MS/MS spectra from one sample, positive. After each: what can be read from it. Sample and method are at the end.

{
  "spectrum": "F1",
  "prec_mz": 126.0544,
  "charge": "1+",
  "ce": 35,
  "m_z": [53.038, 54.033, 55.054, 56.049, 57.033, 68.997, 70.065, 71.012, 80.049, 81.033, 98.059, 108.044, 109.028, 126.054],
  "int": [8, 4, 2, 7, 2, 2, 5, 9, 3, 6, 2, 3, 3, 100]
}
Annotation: Likely formula C6H7NO2 ([M+H]+, ion C6H8NO2+). Retention 3.7 min.
Candidates for C6H7NO2 [M+H]+, with the chance of each: 2-methyl-4H-1,4-oxazepin-5-one, CC1=CNC(=O)C=CO1: 0.06; Cc1occc(=O)c1N (in silico): 0.04; Cc1c(N)occc1=O (in silico): 0.03; not listed: 0.87
Peak assignments: 53.038 = C4H5+; 54.033 = C3H4N+; 55.054 = C4H7+; 56.049 = C3H6N+; 57.033 = C3H5O+; 68.997 = C3HO2+; 70.065 = C4H8N+; 71.012 = C3H3O2+; 80.049 = C5H6N+; 81.033 = C5H5O+; 98.059 = C5H8NO+; 108.044 = C6H6NO+; 109.028 = C6H5O2+; 126.054 = precursor

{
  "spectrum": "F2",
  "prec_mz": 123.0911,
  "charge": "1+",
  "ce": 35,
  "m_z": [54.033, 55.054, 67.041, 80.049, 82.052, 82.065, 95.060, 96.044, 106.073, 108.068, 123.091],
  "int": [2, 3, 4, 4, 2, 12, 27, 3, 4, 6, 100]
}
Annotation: The ion is C7H11N2+. Retention 3.7 min.
Peak assignments: 54.033 = C3H4N+; 55.054 = C4H7+; 80.049 = C5H6N+; 82.065 = C5H8N+; 95.060 = C5H7N2+; 108.068 = C6H8N2+•; 123.091 = precursor

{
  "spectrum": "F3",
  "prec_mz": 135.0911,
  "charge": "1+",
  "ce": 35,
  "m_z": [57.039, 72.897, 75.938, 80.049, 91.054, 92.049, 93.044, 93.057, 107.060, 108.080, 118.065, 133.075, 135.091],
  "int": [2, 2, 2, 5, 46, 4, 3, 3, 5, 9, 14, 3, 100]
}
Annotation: Likely formula C8H10N2 ([M+H]+, ion C8H11N2+). Likely class: Benzene and substituted derivatives. Retention 3.7 min.
Candidates for C8H10N2 [M+H]+, with the chance of each: Benzeneethanimidamide, N=C(N)Cc1ccccc1: 0.46; not listed: 0.54
Peak assignments: 80.049 = C5H6N+; 91.054 = C7H7+; 92.049 = C6H6N+; 93.044 = C5H5N2+; 107.060 = C6H7N2+; 108.080 = C7H10N+; 118.065 = C8H8N+; 135.091 = precursor

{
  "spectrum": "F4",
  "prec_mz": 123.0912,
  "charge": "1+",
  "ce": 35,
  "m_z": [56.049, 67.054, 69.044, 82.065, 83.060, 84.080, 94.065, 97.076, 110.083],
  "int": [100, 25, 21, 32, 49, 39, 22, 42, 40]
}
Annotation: The ion is C7H11N2+. Retention 3.8 min.
Peak assignments: 56.049 = C3H6N+; 67.054 = C5H7+; 69.044 = C3H5N2+; 82.065 = C5H8N+; 83.060 = C4H7N2+; 84.080 = C5H10N+; 94.065 = C6H8N+; 97.076 = C5H9N2+

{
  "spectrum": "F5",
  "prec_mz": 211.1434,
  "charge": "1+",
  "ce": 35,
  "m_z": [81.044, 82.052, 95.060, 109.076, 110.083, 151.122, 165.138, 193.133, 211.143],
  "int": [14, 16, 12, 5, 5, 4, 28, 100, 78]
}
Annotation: Likely formula C11H18N2O2 ([M+H]+, ion C11H19N2O2+). Likely class: Fatty Acyls. Retention 3.8 min.
Candidates for C11H18N2O2 [M+H]+, with the chance of each: 8-(1H-imidazol-5-yl)octanoic acid, O=C(O)CCCCCCCc1cnc[nH]1: 0.44; not listed: 0.56
Peak assignments: 81.044 = C4H5N2+; 95.060 = C5H7N2+; 109.076 = C6H9N2+; 151.122 = C9H15N2+; 165.138 = C10H17N2+; 193.133 = C11H17N2O+; 211.143 = precursor

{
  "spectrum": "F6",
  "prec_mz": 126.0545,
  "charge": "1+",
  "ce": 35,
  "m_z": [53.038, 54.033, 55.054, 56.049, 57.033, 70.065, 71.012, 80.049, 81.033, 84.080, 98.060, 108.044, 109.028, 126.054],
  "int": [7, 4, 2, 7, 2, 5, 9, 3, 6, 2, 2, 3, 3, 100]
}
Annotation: Likely formula C6H7NO2 ([M+H]+, ion C6H8NO2+). Retention 3.8 min.
Candidates for C6H7NO2 [M+H]+, with the chance of each: 2-methyl-4H-1,4-oxazepin-5-one, CC1=CNC(=O)C=CO1: 0.06; Cc1occc(=O)c1N (in silico): 0.04; Cc1c(N)occc1=O (in silico): 0.03; not listed: 0.87
Peak assignments: 53.038 = C4H5+; 54.033 = C3H4N+; 55.054 = C4H7+; 56.049 = C3H6N+; 57.033 = C3H5O+; 70.065 = C4H8N+; 71.012 = C3H3O2+; 80.049 = C5H6N+; 81.033 = C5H5O+; 98.060 = C5H8NO+; 108.044 = C6H6NO+; 109.028 = C6H5O2+; 126.054 = precursor

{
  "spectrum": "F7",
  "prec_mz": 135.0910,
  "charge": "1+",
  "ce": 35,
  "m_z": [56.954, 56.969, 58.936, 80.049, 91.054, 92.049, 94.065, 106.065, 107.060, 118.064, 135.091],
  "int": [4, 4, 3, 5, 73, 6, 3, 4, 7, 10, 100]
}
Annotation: Likely formula C8H10N2 ([M+H]+, ion C8H11N2+). Likely class: Benzene and substituted derivatives. Retention 3.8 min.
Candidates for C8H10N2 [M+H]+, with the chance of each: Benzeneethanimidamide, N=C(N)Cc1ccccc1: 0.46; not listed: 0.54
Peak assignments: 80.049 = C5H6N+; 91.054 = C7H7+; 92.049 = C6H6N+; 94.065 = C6H8N+; 106.065 = C7H8N+; 107.060 = C6H7N2+; 118.064 = C8H8N+; 135.091 = precursor

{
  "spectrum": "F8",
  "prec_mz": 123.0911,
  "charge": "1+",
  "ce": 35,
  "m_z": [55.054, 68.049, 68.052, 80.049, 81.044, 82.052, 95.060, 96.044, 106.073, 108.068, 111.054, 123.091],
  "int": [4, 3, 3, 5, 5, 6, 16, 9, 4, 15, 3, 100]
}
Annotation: Likely formula C7H10N2 ([M+H]+, ion C7H11N2+). Retention 3.8 min.
Candidates, with the chance of each: 2-Ethyl-3-methylpyrazine, 9CI, CCc1nccnc1C as [M+H]+: 0.14; 2-Isopropylpyrazine, CC(C)c1cnccn1 as [M+H]+: 0.07; 2-ethyl-6-methylpyrazine, CCc1cncc(C)n1 as [M+H]+: 0.06; 2-ethyl-5-methylpyrazine, CCc1cnc(C)cn1 as [M+H]+: 0.05; 3-ethyl-1-methylpyrazin-1-ium, CCc1c[n+](C)ccn1 as [M]+: 0.05; not listed: 0.63
Peak assignments: 55.054 = C4H7+; 68.049 = C4H6N+; 80.049 = C5H6N+; 81.044 = C4H5N2+; 95.060 = C5H7N2+; 108.068 = C6H8N2+•; 123.091 = precursor

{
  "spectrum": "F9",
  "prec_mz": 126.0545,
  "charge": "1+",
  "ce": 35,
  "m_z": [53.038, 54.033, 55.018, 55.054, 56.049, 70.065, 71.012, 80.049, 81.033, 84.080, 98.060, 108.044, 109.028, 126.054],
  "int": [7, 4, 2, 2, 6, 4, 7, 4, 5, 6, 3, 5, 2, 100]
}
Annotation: Likely formula C6H7NO2 ([M+H]+, ion C6H8NO2+). Retention 3.8 min.
Candidates for C6H7NO2 [M+H]+, with the chance of each: 2-methyl-4H-1,4-oxazepin-5-one, CC1=CNC(=O)C=CO1: 0.06; Cc1occc(=O)c1N (in silico): 0.04; Cc1c(N)occc1=O (in silico): 0.03; not listed: 0.87
Peak assignments: 53.038 = C4H5+; 54.033 = C3H4N+; 55.018 = C3H3O+; 55.054 = C4H7+; 56.049 = C3H6N+; 70.065 = C4H8N+; 71.012 = C3H3O2+; 80.049 = C5H6N+; 81.033 = C5H5O+; 98.060 = C5H8NO+; 108.044 = C6H6NO+; 109.028 = C6H5O2+; 126.054 = precursor

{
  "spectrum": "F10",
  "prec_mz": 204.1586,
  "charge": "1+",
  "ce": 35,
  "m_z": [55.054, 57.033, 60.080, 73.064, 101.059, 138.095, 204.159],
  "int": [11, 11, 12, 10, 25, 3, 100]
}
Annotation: The ion is C10H22NO3+. Retention 3.8 min.
Peak assignments: 55.054 = C4H7+; 57.033 = C3H5O+; 60.080 = C3H10N+; 73.064 = C4H9O+; 101.059 = C5H9O2+; 204.159 = precursor

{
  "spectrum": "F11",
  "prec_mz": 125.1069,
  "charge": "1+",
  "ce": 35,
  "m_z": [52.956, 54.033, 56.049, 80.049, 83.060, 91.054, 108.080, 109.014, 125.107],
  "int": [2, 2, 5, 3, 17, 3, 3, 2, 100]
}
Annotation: The ion is C7H13N2+. Retention 3.9 min.
Peak assignments: 54.033 = C3H4N+; 56.049 = C3H6N+; 80.049 = C5H6N+; 83.060 = C4H7N2+; 108.080 = C7H10N+; 125.107 = precursor

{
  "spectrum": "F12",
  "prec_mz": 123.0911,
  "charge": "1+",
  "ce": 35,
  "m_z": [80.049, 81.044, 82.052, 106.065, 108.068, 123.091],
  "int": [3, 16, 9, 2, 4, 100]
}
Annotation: Likely formula C7H10N2 ([M+H]+, ion C7H11N2+). Retention 3.9 min.
Peak assignments: 80.049 = C5H6N+; 81.044 = C4H5N2+; 106.065 = C7H8N+; 108.068 = C6H8N2+•; 123.091 = precursor

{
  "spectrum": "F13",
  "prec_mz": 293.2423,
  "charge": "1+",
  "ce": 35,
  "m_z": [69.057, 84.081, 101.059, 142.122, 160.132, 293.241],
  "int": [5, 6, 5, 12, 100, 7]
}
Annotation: Edetol, CC(O)CN(CCN(CC(C)O)CC(C)O)CC(C)O; C14H32N2O4, [M+H]+. No standard was run. Likely class: Organonitrogen compounds. Retention 3.9 min.
Candidates for C14H32N2O4 [M+H]+, with the chance of each: Edetol, CC(O)CN(CCN(CC(C)O)CC(C)O)CC(C)O: 0.94; not listed: 0.06
Peak assignments: 84.081 = C5H10N+; 101.059 = C5H9O2+; 142.122 = C8H16NO+; 160.132 = C8H18NO2+ (*CCN(CC(C)O)CC(C)O); 293.241 = precursor

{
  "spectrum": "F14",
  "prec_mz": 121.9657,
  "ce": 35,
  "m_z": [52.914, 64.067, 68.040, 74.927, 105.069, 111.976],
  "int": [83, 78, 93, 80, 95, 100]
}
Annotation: No confident match or formula. Retention 3.9 min.

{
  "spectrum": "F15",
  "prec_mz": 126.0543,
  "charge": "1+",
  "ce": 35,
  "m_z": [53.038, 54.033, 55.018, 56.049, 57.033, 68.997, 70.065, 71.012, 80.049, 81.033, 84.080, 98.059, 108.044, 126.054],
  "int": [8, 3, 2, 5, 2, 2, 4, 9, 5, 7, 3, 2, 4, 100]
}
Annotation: Likely formula C6H7NO2 ([M+H]+, ion C6H8NO2+). Retention 3.9 min.
Candidates for C6H7NO2 [M+H]+, with the chance of each: 2-methyl-4H-1,4-oxazepin-5-one, CC1=CNC(=O)C=CO1: 0.06; Cc1occc(=O)c1N (in silico): 0.04; Cc1c(N)occc1=O (in silico): 0.03; not listed: 0.87
Peak assignments: 53.038 = C4H5+; 54.033 = C3H4N+; 55.018 = C3H3O+; 56.049 = C3H6N+; 57.033 = C3H5O+; 68.997 = C3HO2+; 70.065 = C4H8N+; 71.012 = C3H3O2+; 80.049 = C5H6N+; 81.033 = C5H5O+; 98.059 = C5H8NO+; 108.044 = C6H6NO+; 126.054 = precursor

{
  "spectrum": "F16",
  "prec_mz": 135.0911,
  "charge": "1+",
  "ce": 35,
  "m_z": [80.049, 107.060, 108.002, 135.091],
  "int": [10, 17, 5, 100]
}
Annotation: The ion is C8H11N2+. Retention 3.9 min.
Peak assignments: 80.049 = C5H6N+; 107.060 = C6H7N2+; 135.091 = precursor

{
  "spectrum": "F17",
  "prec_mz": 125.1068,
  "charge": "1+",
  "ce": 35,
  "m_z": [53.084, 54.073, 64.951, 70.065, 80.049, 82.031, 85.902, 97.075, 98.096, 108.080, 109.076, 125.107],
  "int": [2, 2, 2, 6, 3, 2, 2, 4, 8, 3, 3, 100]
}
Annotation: The ion is C7H13N2+. Retention 3.9 min.
Peak assignments: 70.065 = C4H8N+; 80.049 = C5H6N+; 97.075 = C5H9N2+; 98.096 = C6H12N+; 108.080 = C7H10N+; 109.076 = C6H9N2+; 125.107 = precursor

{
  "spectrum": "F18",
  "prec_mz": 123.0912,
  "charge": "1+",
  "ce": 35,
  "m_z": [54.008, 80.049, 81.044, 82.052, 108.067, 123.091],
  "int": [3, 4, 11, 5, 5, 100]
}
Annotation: Likely formula C7H10N2 ([M+H]+, ion C7H11N2+). Retention 3.9 min.
Peak assignments: 80.049 = C5H6N+; 81.044 = C4H5N2+; 108.067 = C6H8N2+•; 123.091 = precursor

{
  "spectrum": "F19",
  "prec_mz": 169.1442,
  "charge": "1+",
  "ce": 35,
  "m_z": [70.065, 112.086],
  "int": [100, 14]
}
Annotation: The ion is C8H17N4+. Retention 3.9 min.
Candidates for C8H16N4 [M+H]+, with the chance of each: 1,3,6,8-tetraazatricyclo[4,4,1,1(3,8)]dodecane, C1CN2CN3CCN(CN1C3)C2: 0.11; not listed: 0.89
Peak assignments: 70.065 = C4H8N+; 112.086 = C5H10N3+

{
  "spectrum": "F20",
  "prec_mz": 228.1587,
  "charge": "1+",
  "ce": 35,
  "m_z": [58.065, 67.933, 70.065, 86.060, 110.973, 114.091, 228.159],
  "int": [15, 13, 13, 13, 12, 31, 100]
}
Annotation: The ion is C12H22NO3+. Retention 3.9 min.
Peak assignments: 58.065 = C3H8N+; 70.065 = C4H8N+; 86.060 = C4H8NO+; 114.091 = C6H12NO+; 228.159 = precursor

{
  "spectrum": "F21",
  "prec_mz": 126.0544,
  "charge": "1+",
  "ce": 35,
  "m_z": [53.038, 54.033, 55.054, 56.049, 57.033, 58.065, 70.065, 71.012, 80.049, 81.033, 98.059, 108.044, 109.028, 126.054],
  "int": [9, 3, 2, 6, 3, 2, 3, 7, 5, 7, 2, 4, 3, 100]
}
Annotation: Likely formula C6H7NO2 ([M+H]+, ion C6H8NO2+). Retention 3.9 min.
Candidates for C6H7NO2 [M+H]+, with the chance of each: 2-methyl-4H-1,4-oxazepin-5-one, CC1=CNC(=O)C=CO1: 0.06; Cc1occc(=O)c1N (in silico): 0.04; Cc1c(N)occc1=O (in silico): 0.03; not listed: 0.87
Peak assignments: 53.038 = C4H5+; 54.033 = C3H4N+; 55.054 = C4H7+; 56.049 = C3H6N+; 57.033 = C3H5O+; 70.065 = C4H8N+; 71.012 = C3H3O2+; 80.049 = C5H6N+; 81.033 = C5H5O+; 98.059 = C5H8NO+; 108.044 = C6H6NO+; 109.028 = C6H5O2+; 126.054 = precursor

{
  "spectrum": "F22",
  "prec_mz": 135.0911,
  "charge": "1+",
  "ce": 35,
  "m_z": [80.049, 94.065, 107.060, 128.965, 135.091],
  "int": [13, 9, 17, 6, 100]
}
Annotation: The ion is C8H11N2+. Retention 4.0 min.
Peak assignments: 80.049 = C5H6N+; 94.065 = C6H8N+; 107.060 = C6H7N2+; 135.091 = precursor

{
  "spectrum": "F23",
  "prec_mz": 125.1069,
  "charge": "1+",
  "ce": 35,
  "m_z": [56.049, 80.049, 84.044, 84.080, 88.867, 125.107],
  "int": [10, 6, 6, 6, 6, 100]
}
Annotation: The ion is C7H13N2+. Retention 4.0 min.
Peak assignments: 56.049 = C3H6N+; 80.049 = C5H6N+; 84.080 = C5H10N+; 125.107 = precursor

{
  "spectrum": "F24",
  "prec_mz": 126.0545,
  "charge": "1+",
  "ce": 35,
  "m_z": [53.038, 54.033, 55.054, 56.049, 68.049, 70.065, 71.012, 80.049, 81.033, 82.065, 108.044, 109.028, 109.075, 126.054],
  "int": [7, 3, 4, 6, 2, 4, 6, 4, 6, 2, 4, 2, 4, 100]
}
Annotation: Likely formula C6H7NO2 ([M+H]+, ion C6H8NO2+). Retention 4.0 min.
Candidates for C6H7NO2 [M+H]+, with the chance of each: 2-methyl-4H-1,4-oxazepin-5-one, CC1=CNC(=O)C=CO1: 0.06; Cc1occc(=O)c1N (in silico): 0.04; Cc1c(N)occc1=O (in silico): 0.03; not listed: 0.87
Peak assignments: 53.038 = C4H5+; 54.033 = C3H4N+; 55.054 = C4H7+; 56.049 = C3H6N+; 68.049 = C4H6N+; 70.065 = C4H8N+; 71.012 = C3H3O2+; 80.049 = C5H6N+; 81.033 = C5H5O+; 82.065 = C5H8N+; 108.044 = C6H6NO+; 109.028 = C6H5O2+; 126.054 = precursor

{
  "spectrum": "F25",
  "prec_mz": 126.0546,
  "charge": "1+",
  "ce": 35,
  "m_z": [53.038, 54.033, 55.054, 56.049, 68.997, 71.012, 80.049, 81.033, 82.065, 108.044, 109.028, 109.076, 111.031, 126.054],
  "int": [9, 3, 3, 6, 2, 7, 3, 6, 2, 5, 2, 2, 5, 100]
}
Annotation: The ion is C6H8NO2+. Retention 4.1 min.
Peak assignments: 53.038 = C4H5+; 54.033 = C3H4N+; 55.054 = C4H7+; 56.049 = C3H6N+; 68.997 = C3HO2+; 71.012 = C3H3O2+; 80.049 = C5H6N+; 81.033 = C5H5O+; 82.065 = C5H8N+; 108.044 = C6H6NO+; 109.028 = C6H5O2+; 111.031 = C5H5NO2+•; 126.054 = precursor

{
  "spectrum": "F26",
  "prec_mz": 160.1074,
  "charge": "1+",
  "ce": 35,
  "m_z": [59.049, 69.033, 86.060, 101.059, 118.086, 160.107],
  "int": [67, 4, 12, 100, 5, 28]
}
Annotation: Likely formula C6H13N3O2 ([M+H]+, ion C6H14N3O2+). Likely class: Carboxylic acids and derivatives. Retention 4.1 min.
Candidates for C6H13N3O2 [M+H]+, with the chance of each: Guanidinobutyric acid methyl ester, COC(=O)CCCNC(=N)N: 0.49; not listed: 0.51
Peak assignments: 59.049 = C3H7O+; 69.033 = C4H5O+; 86.060 = C4H8NO+; 101.059 = C5H9O2+; 118.086 = C5H12NO2+; 160.107 = precursor

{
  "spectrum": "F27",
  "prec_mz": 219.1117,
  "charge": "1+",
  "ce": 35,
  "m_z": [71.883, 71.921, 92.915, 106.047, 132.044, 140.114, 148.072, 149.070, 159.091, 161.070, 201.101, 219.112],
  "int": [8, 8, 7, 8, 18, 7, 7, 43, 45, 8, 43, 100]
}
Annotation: Likely formula C12H14N2O2 ([M+H]+, ion C12H15N2O2+). Retention 4.1 min.
Peak assignments: 132.044 = C8H6NO+; 149.070 = C8H9N2O+; 159.091 = C10H11N2+; 161.070 = C9H9N2O+; 201.101 = C12H13N2O+; 219.112 = precursor

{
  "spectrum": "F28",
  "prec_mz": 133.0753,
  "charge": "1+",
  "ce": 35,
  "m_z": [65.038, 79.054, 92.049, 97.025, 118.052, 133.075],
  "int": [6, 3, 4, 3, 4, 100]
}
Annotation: The ion is C8H9N2+. Retention 4.1 min.
Peak assignments: 65.038 = C5H5+; 79.054 = C6H7+; 92.049 = C6H6N+; 118.052 = C7H6N2+•; 133.075 = precursor

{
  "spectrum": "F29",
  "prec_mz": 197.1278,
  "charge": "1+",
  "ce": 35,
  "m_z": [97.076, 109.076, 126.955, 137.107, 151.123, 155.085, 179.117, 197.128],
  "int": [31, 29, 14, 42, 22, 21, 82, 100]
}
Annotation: Likely formula C10H16N2O2 ([M+H]+, ion C10H17N2O2+). Retention 4.1 min.
Peak assignments: 97.076 = C5H9N2+; 109.076 = C6H9N2+; 137.107 = C8H13N2+; 151.123 = C9H15N2+; 179.117 = C10H15N2O+; 197.128 = precursor

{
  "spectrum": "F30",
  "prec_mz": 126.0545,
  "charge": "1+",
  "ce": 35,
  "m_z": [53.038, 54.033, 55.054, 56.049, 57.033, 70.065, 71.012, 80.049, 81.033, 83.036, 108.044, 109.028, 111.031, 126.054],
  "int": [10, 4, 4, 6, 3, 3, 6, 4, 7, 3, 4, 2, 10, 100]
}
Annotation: The ion is C6H8NO2+. Retention 4.1 min.
Peak assignments: 53.038 = C4H5+; 54.033 = C3H4N+; 55.054 = C4H7+; 56.049 = C3H6N+; 57.033 = C3H5O+; 70.065 = C4H8N+; 71.012 = C3H3O2+; 80.049 = C5H6N+; 81.033 = C5H5O+; 108.044 = C6H6NO+; 109.028 = C6H5O2+; 111.031 = C5H5NO2+•; 126.054 = precursor

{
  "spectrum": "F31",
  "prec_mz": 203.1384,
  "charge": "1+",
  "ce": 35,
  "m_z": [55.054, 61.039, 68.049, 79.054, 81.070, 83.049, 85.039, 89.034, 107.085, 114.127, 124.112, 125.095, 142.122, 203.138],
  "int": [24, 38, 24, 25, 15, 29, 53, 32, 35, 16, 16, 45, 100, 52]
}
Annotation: Likely formula C9H18N2O3 ([M+H]+, ion C9H19N2O3+). Retention 4.1 min.
Peak assignments: 55.054 = C4H7+; 68.049 = C4H6N+; 79.054 = C6H7+; 81.070 = C6H9+; 83.049 = C5H7O+; 85.039 = C3H5N2O+; 89.034 = C2H5N2O2+; 107.085 = C8H11+; 114.127 = C7H16N+; 124.112 = C8H14N+; 125.095 = C8H13O+; 142.122 = C8H16NO+; 203.138 = precursor

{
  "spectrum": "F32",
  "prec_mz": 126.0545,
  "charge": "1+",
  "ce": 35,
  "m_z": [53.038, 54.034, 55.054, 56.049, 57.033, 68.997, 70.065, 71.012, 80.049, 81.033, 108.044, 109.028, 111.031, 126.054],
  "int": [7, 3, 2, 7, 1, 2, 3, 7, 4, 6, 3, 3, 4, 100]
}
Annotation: The ion is C6H8NO2+. Retention 4.1 min.
Peak assignments: 53.038 = C4H5+; 54.034 = C3H4N+; 55.054 = C4H7+; 56.049 = C3H6N+; 57.033 = C3H5O+; 68.997 = C3HO2+; 70.065 = C4H8N+; 71.012 = C3H3O2+; 80.049 = C5H6N+; 81.033 = C5H5O+; 108.044 = C6H6NO+; 109.028 = C6H5O2+; 111.031 = C5H5NO2+•; 126.054 = precursor

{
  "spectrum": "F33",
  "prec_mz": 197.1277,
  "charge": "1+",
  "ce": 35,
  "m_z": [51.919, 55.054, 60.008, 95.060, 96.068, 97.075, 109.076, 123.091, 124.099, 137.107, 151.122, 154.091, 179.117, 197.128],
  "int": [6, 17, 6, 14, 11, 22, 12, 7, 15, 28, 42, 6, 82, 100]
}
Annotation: Likely formula C10H16N2O2 ([M+H]+, ion C10H17N2O2+). Retention 4.2 min.
Peak assignments: 55.054 = C4H7+; 60.008 = CH2NO2+; 95.060 = C5H7N2+; 97.075 = C5H9N2+; 109.076 = C6H9N2+; 123.091 = C7H11N2+; 137.107 = C8H13N2+; 151.122 = C9H15N2+; 179.117 = C10H15N2O+; 197.128 = precursor

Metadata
Species: Homo sapiens
Acquired on: Obitrap ID-X Tribrid
Time: 219 days post-mortem
Clinical group: deceased body donor
Decomposition stage: Skeletonised
Method: HILIC, positive ESI, metabolomics
Material: tibial bone
Title: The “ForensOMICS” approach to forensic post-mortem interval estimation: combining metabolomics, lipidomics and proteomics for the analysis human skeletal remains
